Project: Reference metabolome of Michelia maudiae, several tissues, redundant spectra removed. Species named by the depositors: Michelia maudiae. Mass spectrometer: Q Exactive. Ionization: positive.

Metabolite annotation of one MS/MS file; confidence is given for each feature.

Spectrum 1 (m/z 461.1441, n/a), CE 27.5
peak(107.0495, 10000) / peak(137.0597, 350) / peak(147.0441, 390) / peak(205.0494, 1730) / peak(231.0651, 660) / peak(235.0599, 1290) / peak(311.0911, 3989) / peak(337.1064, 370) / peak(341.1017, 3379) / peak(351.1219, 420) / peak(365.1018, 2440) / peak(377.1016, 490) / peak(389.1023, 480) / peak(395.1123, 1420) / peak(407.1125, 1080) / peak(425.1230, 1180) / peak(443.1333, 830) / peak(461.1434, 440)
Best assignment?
Likely formula C23H24O10 ([M+H]+, ion C23H25O10+). (p = 0.99).
Annotated peaks: 461.1434 C23H25O10+ precursor; 443.1333 C23H23O9+; 425.1230 C23H21O8+; 407.1125 C23H19O7+; 395.1123 C22H19O7+; 389.1023 C23H17O6+; 377.1016 C22H17O6+; 365.1018 C21H17O6+; 351.1219 C21H19O5+; 341.1017 C19H17O6+; 311.0911 C18H15O5+; 235.0599 C12H11O5+; 231.0651 C13H11O4+; 205.0494 C11H9O4+; 107.0495 C7H7O+

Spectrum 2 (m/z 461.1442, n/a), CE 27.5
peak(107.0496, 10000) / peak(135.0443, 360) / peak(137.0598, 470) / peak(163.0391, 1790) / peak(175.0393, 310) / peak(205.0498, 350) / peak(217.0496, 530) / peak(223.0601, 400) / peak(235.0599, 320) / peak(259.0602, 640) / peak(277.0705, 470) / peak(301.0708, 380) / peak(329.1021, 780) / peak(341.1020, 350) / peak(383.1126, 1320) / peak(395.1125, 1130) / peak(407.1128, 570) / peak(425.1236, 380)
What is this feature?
The ion is C23H25O10+. (p = 1.00).
Annotated peaks: 407.1128 C23H19O7+; 395.1125 C22H19O7+; 383.1126 C21H19O7+; 329.1021 C18H17O6+; 277.0705 C14H13O6+; 259.0602 C14H11O5+; 223.0601 C11H11O5+; 217.0496 C12H9O4+; 163.0391 C9H7O3+; 137.0598 C8H9O2+; 107.0496 C7H7O+

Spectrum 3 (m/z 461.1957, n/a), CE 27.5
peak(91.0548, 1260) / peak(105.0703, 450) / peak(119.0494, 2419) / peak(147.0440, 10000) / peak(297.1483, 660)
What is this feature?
Ion formula probably C28H29O6+. (p = 0.65).
Annotated peaks: 297.1483 C19H21O3+; 147.0440 C9H7O2+; 119.0494 C8H7O+; 105.0703 C8H9+; 91.0548 C7H7+

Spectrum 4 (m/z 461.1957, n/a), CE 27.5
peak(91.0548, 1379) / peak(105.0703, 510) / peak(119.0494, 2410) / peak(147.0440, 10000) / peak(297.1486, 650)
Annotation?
Ion formula probably C28H29O6+. (p = 0.65).
Annotated peaks: 297.1486 C19H21O3+; 147.0440 C9H7O2+; 119.0494 C8H7O+; 105.0703 C8H9+; 91.0548 C7H7+

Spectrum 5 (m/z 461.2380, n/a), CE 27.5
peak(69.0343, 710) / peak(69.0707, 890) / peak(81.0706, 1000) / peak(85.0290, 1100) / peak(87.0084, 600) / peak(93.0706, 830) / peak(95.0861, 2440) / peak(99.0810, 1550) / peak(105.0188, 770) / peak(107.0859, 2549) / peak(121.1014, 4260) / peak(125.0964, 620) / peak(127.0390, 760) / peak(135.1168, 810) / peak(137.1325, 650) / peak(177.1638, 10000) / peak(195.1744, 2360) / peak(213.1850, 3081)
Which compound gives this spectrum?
The ion is C22H37O10+. (p = 1.00).
Annotated peaks: 213.1850 C13H25O2+; 195.1744 C13H23O+; 177.1638 C13H21+; 137.1325 C10H17+; 135.1168 C10H15+; 127.0390 C6H7O3+; 125.0964 C8H13O+; 121.1014 C9H13+; 107.0859 C8H11+; 105.0188 C3H5O4+; 99.0810 C6H11O+; 95.0861 C7H11+; 93.0706 C7H9+; 87.0084 C3H3O3+; 85.0290 C4H5O2+; 81.0706 C6H9+; 69.0707 C5H9+; 69.0343 C4H5O+
